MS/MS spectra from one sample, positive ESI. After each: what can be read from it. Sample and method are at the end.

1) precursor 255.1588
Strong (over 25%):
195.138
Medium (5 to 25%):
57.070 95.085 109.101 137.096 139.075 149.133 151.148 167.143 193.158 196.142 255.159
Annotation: Composition C14H23O4+; not identified further. It comes off at 4.7 min.
Peak assignments: 57.070: C4H9+ (loss of C10H14O4); 95.085: C7H11+ (loss of C7H12O4); 109.101: C8H13+ (loss of C6H10O4); 137.096: C9H13O+ (loss of C5H10O3); 139.075: C8H11O2+ (loss of C6H12O2); 149.133: C11H17+ (loss of C3H6O4); 151.148: C11H19+ (loss of C3H4O4); 167.143: C11H19O+ (loss of C3H4O3); 193.158: C13H21O+ (loss of CH2O3); 195.138: C12H19O2+ (loss of C2H4O2); 255.159: precursor

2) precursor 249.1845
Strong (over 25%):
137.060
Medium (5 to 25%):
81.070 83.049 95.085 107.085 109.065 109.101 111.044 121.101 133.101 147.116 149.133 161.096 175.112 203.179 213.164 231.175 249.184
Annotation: Composition C16H25O2+; not identified further. It comes off at 5.0 min.
Peak assignments: 81.070: C6H9+ (loss of C10H16O2); 83.049: C5H7O+ (loss of C11H18O); 95.085: C7H11+ (loss of C9H14O2); 107.085: C8H11+ (loss of C8H14O2); 109.065: C7H9O+ (loss of C9H16O); 109.101: C8H13+ (loss of C8H12O2); 111.044: C6H7O2+ (loss of C10H18); 121.101: C9H13+ (loss of C7H12O2); 133.101: C10H13+ (loss of C6H12O2); 137.060: C8H9O2+ (loss of C8H16); 147.116: C11H15+ (loss of C5H10O2); 149.133: C11H17+ (loss of C5H8O2); 161.096: C11H13O+ (loss of C5H12O); 175.112: C12H15O+ (loss of C4H10O); 203.179: C15H23+ (loss of CH2O2); 213.164: C16H21+ (loss of 2 H2O); 231.175: C16H23O+ (loss of H2O); 249.184: precursor

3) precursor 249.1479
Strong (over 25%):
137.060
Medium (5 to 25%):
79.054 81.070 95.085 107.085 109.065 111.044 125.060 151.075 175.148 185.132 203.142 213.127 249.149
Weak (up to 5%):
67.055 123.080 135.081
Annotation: Composition C15H21O3+; not identified further. It comes off at 5.1 min.
Peak assignments: 67.055: C5H7+ (loss of C10H14O3); 79.054: C6H7+ (loss of C9H14O3); 81.070: C6H9+ (loss of C9H12O3); 95.085: C7H11+ (loss of C8H10O3); 107.085: C8H11+ (loss of C7H10O3); 109.065: C7H9O+ (loss of C8H12O2); 111.044: C6H7O2+ (loss of C9H14O); 123.080: C8H11O+ (loss of C7H10O2); 125.060: C7H9O2+ (loss of C8H12O); 135.081: C9H11O+ (loss of C6H10O2); 137.060: C8H9O2+ (loss of C7H12O); 151.075: C9H11O2+ (loss of C6H10O); 175.148: C13H19+ (loss of C2H2O3); 185.132: C14H17+ (loss of CH2O2 + H2O); 203.142: C14H19O+ (loss of CH2O2); 213.127: C15H17O+ (loss of 2 H2O); 249.149: precursor

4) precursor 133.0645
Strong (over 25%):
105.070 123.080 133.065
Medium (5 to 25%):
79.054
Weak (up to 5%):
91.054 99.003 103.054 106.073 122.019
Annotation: Composition C9H9O+; not identified further. It comes off at 5.2 min.
Peak assignments: 79.054: C6H7+ (loss of C3H2O); 91.054: C7H7+ (loss of C2H2O); 103.054: C8H7+ (loss of CH2O); 105.070: C8H9+ (loss of CO); 133.065: precursor

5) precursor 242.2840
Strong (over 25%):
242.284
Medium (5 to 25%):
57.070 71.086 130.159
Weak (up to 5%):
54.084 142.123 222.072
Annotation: Composition C16H36N+; not identified further. It comes off at 5.4 min.
Peak assignments: 57.070: C4H9+ (loss of C12H27N); 71.086: C5H11+ (loss of C11H25N); 130.159: C8H20N+ (loss of C8H16); 242.284: precursor

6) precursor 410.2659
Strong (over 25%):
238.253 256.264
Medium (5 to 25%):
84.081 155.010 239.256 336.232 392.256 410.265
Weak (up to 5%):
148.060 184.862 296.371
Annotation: Lipid LPE O-14:1 (C19H40NO6P, [M+H]+); chains and positions are not fixed. It comes off at 5.7 min.
Peak assignments: 84.081: C5H10N+; 155.010: C3H8O5P+; 238.253: C16H32N+ (loss of C3H9O6P); 256.264: C16H34NO+ (loss of C3H7O5P); 392.256: C19H39NO5P+ (loss of H2O); 410.265: precursor

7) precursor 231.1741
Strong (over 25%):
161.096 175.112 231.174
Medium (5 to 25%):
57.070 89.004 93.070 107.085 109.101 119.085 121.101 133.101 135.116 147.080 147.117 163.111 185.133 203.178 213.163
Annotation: Likely formula C16H22O ([M+H]+, ion C16H23O+). It comes off at 5.8 min.
Candidates for C16H22O [M+H]+, with the chance of each: C=C(C)C1CC2(C)C(=O)C3(C)CC(=C)C2C1C3: 15%; CC1(C)CCCC2(C)C(c3ccoc3)=CCC12: 15%; C=CC1(C)CCC2C(=C)C(=O)CC2C1C(=C)C: 5%; C=CC=C(C)C=CC1=C(C)C(=O)CCC1(C)C: 4%; C=C1CC2(C)C=CC1C(C)(CC=C(C)C)C2=O: 3%; not listed: 58%
Peak assignments: 57.070: C4H9+ (loss of C12H14O); 93.070: C7H9+ (loss of C9H14O); 107.085: C8H11+ (loss of C8H12O); 109.101: C8H13+ (loss of C8H10O); 119.085: C9H11+ (loss of C7H12O); 121.101: C9H13+ (loss of C7H10O); 133.101: C10H13+ (loss of C6H10O); 135.116: C10H15+ (loss of C6H8O); 147.080: C10H11O+ (loss of C6H12); 147.117: C11H15+ (loss of C5H8O); 161.096: C11H13O+ (loss of C5H10); 163.111: C11H15O+ (loss of C5H8); 175.112: C12H15O+ (loss of C4H8); 185.133: C14H17+ (loss of C2H6O); 203.178: C15H23+ (loss of CO); 213.163: C16H21+ (loss of H2O); 231.174: precursor

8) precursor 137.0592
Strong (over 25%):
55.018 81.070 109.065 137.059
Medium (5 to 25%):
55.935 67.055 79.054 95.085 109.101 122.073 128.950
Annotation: Composition C8H9O2+; not identified further. It comes off at 5.8 min.
Peak assignments: 55.018: C3H3O+ (loss of C5H6O); 67.055: C5H7+ (loss of C3H2O2); 79.054: C6H7+ (loss of C2H2O2); 81.070: C6H9+ (loss of C2O2); 109.065: C7H9O+ (loss of CO); 137.059: precursor

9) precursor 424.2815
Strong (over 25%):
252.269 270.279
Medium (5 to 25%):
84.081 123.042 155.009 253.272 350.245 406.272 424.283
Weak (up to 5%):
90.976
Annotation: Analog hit: LPE O-16:1 | [M+H]+ | delta -14.0157 | -CH2. So [M+H]+ of C20H42NO6P. Reads as one CH2 fewer (demethylated form or lower homolog). The link is tentative. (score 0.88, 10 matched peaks). It comes off at 6.0 min.
Peak assignments: 84.081: C5H10N+; 155.009: C3H8O5P+; 252.269: C17H34N+ (loss of C3H9O6P); 270.279: C17H36NO+ (loss of C3H7O5P); 350.245: C17H37NO4P+ (loss of C3H6O2); 406.272: C20H41NO5P+ (loss of H2O); 424.283: precursor

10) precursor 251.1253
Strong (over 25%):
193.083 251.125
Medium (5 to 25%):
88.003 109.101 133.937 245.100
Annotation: Composition C12H20NaO4+; not identified further. It comes off at 6.1 min.
Peak assignments: 109.101: C8H13+ (loss of C4H7NaO4); 193.083: C9H14NaO3+ (loss of C3H6O); 251.125: precursor

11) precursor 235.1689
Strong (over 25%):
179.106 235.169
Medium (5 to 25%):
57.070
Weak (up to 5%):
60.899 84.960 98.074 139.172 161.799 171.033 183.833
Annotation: Likely formula C15H22O2 ([M+H]+, ion C15H23O2+). It comes off at 6.2 min.
Candidates for C15H22O2 [M+H]+, with the chance of each: 3,5-Ditert-butyl-4-hydroxybenzaldehyde, CC(C)(C)c1cc(C=O)cc(C(C)(C)C)c1O: 47%; 3,5-Di-tert-butylsalicylaldehyde, CC(C)(C)c1cc(C=O)c(O)c(C(C)(C)C)c1: 6%; not listed: 47%
Peak assignments: 57.070: C4H9+ (loss of C11H14O2); 179.106: C11H15O2+ (loss of C4H8); 235.169: precursor

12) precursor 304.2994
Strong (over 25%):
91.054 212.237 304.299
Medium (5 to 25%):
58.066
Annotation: Composition C21H38N+; not identified further. It comes off at 6.3 min.
Peak assignments: 58.066: C3H8N+; 91.054: C7H7+; 212.237: C14H30N+ (loss of C7H8); 304.299: precursor

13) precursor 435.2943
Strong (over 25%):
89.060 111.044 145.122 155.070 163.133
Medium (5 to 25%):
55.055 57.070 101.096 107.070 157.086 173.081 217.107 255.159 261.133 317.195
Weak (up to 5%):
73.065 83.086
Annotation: [M+H]+, C22H42O8, CCCCOCCOCCOC(=O)CCCCC(=O)OCCOCCOCCCC, Bis[2-(2-butoxyethoxy)ethyl] hexandioate [level 2] No standard was run, so an isomer is possible. It comes off at 6.3 min.
Peak assignments: 55.055: C4H7+; 57.070: C4H9+; 73.065: C4H9O+; 83.086: C6H11+; 89.060: C4H9O2+; 101.096: C6H13O+; 107.070: C4H11O3+; 111.044: C6H7O2+; 145.122: C8H17O2+; 155.070: C8H11O3+; 157.086: C8H13O3+; 163.133: C8H19O3+; 173.081: C8H13O4+; 217.107: C10H17O5+; 261.133: C12H21O6+ (loss of C10H22O2); 317.195: C16H29O6+ (loss of C6H14O2)

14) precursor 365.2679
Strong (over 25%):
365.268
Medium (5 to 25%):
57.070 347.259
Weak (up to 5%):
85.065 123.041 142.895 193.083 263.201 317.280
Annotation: Composition C22H37O4+; not identified further. It comes off at 6.4 min.
Candidates for C22H36O4 [M+H]+, with the chance of each: CC(C)CCC(=O)C1(C)C(O)=C(C(=O)CC(C)C)C(=O)C1CCC(C)C: 9%; CC(C)CCC1=C(O)C(C)(CCC(C)C)C(=O)C(C(=O)CC(C)C)=C1O: 5%; not listed: 86%
Peak assignments: 57.070: C4H9+; 85.065: C5H9O+; 263.201: C17H27O2+ (loss of C5H10O2); 347.259: C22H35O3+ (loss of H2O); 365.268: precursor

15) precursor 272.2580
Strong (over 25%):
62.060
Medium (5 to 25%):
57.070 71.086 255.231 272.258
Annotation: Lipid: NAE 14:0 (C16H33NO2, [M+H]+). It comes off at 6.4 min.
Peak assignments: 57.070: C4H9+; 62.060: C2H8NO+; 71.086: C5H11+; 255.231: C16H31O2+ (loss of NH3); 272.258: precursor

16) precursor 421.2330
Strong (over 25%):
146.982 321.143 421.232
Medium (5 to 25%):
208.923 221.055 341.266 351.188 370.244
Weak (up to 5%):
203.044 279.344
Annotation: Likely formula C18H39O7P ([M+Na]+, ion C18H39NaO7P+). It comes off at 6.5 min.
Candidates for C18H39O7P [M+Na]+, with the chance of each: Tri(butoxyethyl)phosphate, CCCCOCCOP(=O)(OCCOCCCC)OCCOCCCC: 17%; not listed: 83%
Peak assignments: 146.982: C2H5NaO4P+; 203.044: C6H13NaO4P+; 221.055: C6H15NaO5P+; 321.143: C12H27NaO6P+ (loss of C6H12O); 341.266: C18H38NaO4+ (loss of HPO3); 421.232: precursor

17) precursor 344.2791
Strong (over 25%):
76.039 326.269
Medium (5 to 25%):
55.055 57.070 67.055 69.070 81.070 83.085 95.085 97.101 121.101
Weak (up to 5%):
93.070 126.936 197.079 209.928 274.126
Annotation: Composition C19H38NO4+; not identified further. It comes off at 6.7 min.
Peak assignments: 55.055: C4H7+; 57.070: C4H9+; 67.055: C5H7+; 69.070: C5H9+; 76.039: C2H6NO2+; 81.070: C6H9+; 83.085: C6H11+; 93.070: C7H9+; 95.085: C7H11+; 97.101: C7H13+; 121.101: C9H13+; 326.269: C19H36NO3+ (loss of H2O)

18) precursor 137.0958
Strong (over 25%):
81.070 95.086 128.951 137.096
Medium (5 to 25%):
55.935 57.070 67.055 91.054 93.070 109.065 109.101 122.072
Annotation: Composition C9H13O+; not identified further. It comes off at 7.0 min.
Peak assignments: 57.070: C4H9+ (loss of C5H4O); 67.055: C5H7+ (loss of C4H6O); 81.070: C6H9+ (loss of C3H4O); 91.054: C7H7+ (loss of C2H6O); 93.070: C7H9+ (loss of C2H4O); 95.086: C7H11+ (loss of C2H2O); 109.065: C7H9O+ (loss of C2H4); 109.101: C8H13+ (loss of CO); 122.072: C8H10O+•; 137.096: precursor

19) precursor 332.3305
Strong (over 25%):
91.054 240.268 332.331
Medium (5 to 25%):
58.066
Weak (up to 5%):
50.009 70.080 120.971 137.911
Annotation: Benzyl-dimethyl-tetradecylammonium, CCCCCCCCCCCCCC[N+](C)(C)Cc1ccccc1 or a close isomer (C23H42N, [M]+). It comes off at 7.1 min.
Candidates for C23H42N [M]+, with the chance of each: Benzyl-dimethyl-tetradecylammonium, CCCCCCCCCCCCCC[N+](C)(C)Cc1ccccc1: 95%; not listed: 5%
Peak assignments: 58.066: C3H8N+; 91.054: C7H7+; 240.268: C16H34N+ (loss of C7H8); 332.331: precursor

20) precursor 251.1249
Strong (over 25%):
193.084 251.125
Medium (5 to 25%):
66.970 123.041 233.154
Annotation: Composition C12H20NaO4+; not identified further. It comes off at 7.2 min.
Peak assignments: 123.041: C5H8NaO2+ (loss of C7H12O2); 193.084: C9H14NaO3+ (loss of C3H6O); 251.125: precursor

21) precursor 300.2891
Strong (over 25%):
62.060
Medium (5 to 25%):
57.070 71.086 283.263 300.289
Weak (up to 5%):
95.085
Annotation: Level 2: Palmitoylethanolamide | C18H37NO2 | [M+H]+ | CCCCCCCCCCCCCCCC(=O)NCCO Shorthand NAE 16:0. Chain, branch and double-bond positions are not determined. It comes off at 7.2 min.
Peak assignments: 57.070: C4H9+; 62.060: C2H8NO+; 71.086: C5H11+; 95.085: C7H11+; 283.263: C18H35O2+ (loss of NH3); 300.289: precursor

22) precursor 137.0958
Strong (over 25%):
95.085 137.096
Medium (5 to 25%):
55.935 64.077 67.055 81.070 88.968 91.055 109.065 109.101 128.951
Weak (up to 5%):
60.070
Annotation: Composition C9H13O+; not identified further. It comes off at 7.5 min.
Peak assignments: 67.055: C5H7+ (loss of C4H6O); 81.070: C6H9+ (loss of C3H4O); 91.055: C7H7+ (loss of C2H6O); 95.085: C7H11+ (loss of C2H2O); 109.065: C7H9O+ (loss of C2H4); 109.101: C8H13+ (loss of CO); 137.096: precursor

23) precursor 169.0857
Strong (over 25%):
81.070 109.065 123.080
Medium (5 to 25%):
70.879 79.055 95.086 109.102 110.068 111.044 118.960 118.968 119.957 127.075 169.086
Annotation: Likely formula C9H12O3 ([M+H]+, ion C9H13O3+). It comes off at 7.6 min.
Candidates for C9H12O3 [M+H]+, with the chance of each: 3-methyl-2-(3-oxobutyl)-2H-furan-5-one, CC(=O)CCC1OC(=O)C=C1C: 40%; 3,5-dimethyl-5-(2-oxopropyl)furan-2-one, CC(=O)CC1(C)C=C(C)C(=O)O1: 10%; CC(=O)CCC1=C(C)COC1=O (in silico): 5%; not listed: 45%
Peak assignments: 79.055: C6H7+ (loss of C3H6O3); 81.070: C6H9+ (loss of C3H4O3); 95.086: C7H11+ (loss of C2H2O3); 109.065: C7H9O+ (loss of C2H4O2); 111.044: C6H7O2+ (loss of C3H6O); 123.080: C8H11O+ (loss of CH2O2); 127.075: C7H11O2+ (loss of C2H2O); 169.086: precursor

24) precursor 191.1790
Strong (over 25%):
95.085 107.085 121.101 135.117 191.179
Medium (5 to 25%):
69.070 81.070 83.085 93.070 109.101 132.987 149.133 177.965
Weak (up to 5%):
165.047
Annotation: Composition C14H23+; not identified further. It comes off at 7.6 min.
Peak assignments: 69.070: C5H9+ (loss of C9H14); 81.070: C6H9+ (loss of C8H14); 83.085: C6H11+ (loss of C8H12); 93.070: C7H9+ (loss of C7H14); 95.085: C7H11+ (loss of C7H12); 107.085: C8H11+ (loss of C6H12); 109.101: C8H13+ (loss of C6H10); 121.101: C9H13+ (loss of C5H10); 135.117: C10H15+ (loss of C4H8); 149.133: C11H17+ (loss of C3H6); 191.179: precursor

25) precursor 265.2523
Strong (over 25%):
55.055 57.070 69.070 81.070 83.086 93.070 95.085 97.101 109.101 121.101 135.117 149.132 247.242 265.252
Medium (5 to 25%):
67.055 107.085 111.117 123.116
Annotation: Composition C18H33O+; not identified further. It comes off at 7.8 min.
Peak assignments: 55.055: C4H7+; 57.070: C4H9+; 67.055: C5H7+ (loss of C13H26O); 69.070: C5H9+ (loss of C13H24O); 81.070: C6H9+ (loss of C12H24O); 83.086: C6H11+ (loss of C12H22O); 93.070: C7H9+ (loss of C11H24O); 95.085: C7H11+ (loss of C11H22O); 97.101: C7H13+ (loss of C11H20O); 107.085: C8H11+ (loss of C10H22O); 109.101: C8H13+ (loss of C10H20O); 111.117: C8H15+ (loss of C10H18O); 121.101: C9H13+ (loss of C9H20O); 123.116: C9H15+ (loss of C9H18O); 135.117: C10H15+ (loss of C8H18O); 149.132: C11H17+ (loss of C7H16O); 247.242: C18H31+ (loss of H2O); 265.252: precursor

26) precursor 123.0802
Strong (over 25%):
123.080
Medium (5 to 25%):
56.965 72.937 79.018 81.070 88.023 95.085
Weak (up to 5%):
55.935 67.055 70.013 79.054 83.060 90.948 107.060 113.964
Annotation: Likely formula C8H10O ([M+H]+, ion C8H11O+). It comes off at 8.0 min.
Peak assignments: 67.055: C5H7+ (loss of C3H4O); 79.018: C5H3O+ (loss of C3H8); 79.054: C6H7+ (loss of C2H4O); 81.070: C6H9+ (loss of C2H2O); 95.085: C7H11+ (loss of CO); 123.080: precursor

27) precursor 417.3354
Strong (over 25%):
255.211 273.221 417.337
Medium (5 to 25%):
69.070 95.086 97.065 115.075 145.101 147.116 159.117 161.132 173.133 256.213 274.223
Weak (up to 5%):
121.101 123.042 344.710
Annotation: Level 2: Tigogenin | C27H44O3 | [M+H]+ | CC1CCC2(OC1)OC1CC3C4CCC5CC(O)CCC5(C)C4CCC3(C)C1C2C. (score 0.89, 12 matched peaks). It comes off at 8.3 min.
Peak assignments: 69.070: C5H9+; 95.086: C7H11+; 97.065: C6H9O+; 115.075: C6H11O2+; 121.101: C9H13+; 145.101: C11H13+; 147.116: C11H15+; 159.117: C12H15+; 161.132: C12H17+; 173.133: C13H17+; 255.211: C19H27+ (loss of C8H18O3); 273.221: C19H29O+ (loss of C8H16O2); 417.337: precursor

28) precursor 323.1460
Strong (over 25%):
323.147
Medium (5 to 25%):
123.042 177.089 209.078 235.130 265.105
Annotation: Likely formula C15H24O6 ([M+Na]+, ion C15H24NaO6+). It comes off at 8.4 min.
Peak assignments: 123.042: C5H8NaO2+; 177.089: C9H14NaO2+ (loss of C6H10O4); 209.078: C9H14NaO4+ (loss of C6H10O2); 235.130: C12H20NaO3+ (loss of C3H4O3); 265.105: C12H18NaO5+ (loss of C3H6O); 323.147: precursor

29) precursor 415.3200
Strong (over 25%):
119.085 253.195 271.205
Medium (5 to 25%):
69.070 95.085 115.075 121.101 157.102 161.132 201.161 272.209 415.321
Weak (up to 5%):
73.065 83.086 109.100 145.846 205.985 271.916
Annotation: Likely formula C27H42O3 ([M+H]+, ion C27H43O3+). It comes off at 8.5 min.
Candidates for C27H42O3 [M+H]+, with the chance of each: Smilagenone, CC1CCC2(OC1)OC1CC3C4CCC5CC(=O)CCC5(C)C4CCC3(C)C1C2C: 30%; CC1CCC2(OC1)OC1CC3C4CC5OC56CCCCC6(C)C4CCC3(C)C1C2C: 5%; not listed: 65%
Peak assignments: 69.070: C5H9+; 73.065: C4H9O+; 83.086: C6H11+; 95.085: C7H11+; 115.075: C6H11O2+; 119.085: C9H11+; 121.101: C9H13+; 157.102: C12H13+; 161.132: C12H17+; 253.195: C19H25+ (loss of C8H18O3); 271.205: C19H27O+ (loss of C8H16O2); 415.321: precursor

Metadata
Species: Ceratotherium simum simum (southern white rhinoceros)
Acquired on: Q Exactive
Preparation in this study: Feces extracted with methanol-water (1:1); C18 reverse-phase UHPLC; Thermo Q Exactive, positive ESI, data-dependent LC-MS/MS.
Sample: method: C18 reverse phase, positive ESI, Q Exactive; extract: methanol-water (1:1); sex: male; material: feces; health: healthy
Project: SD Zoo - Rhino fecal samples 2019
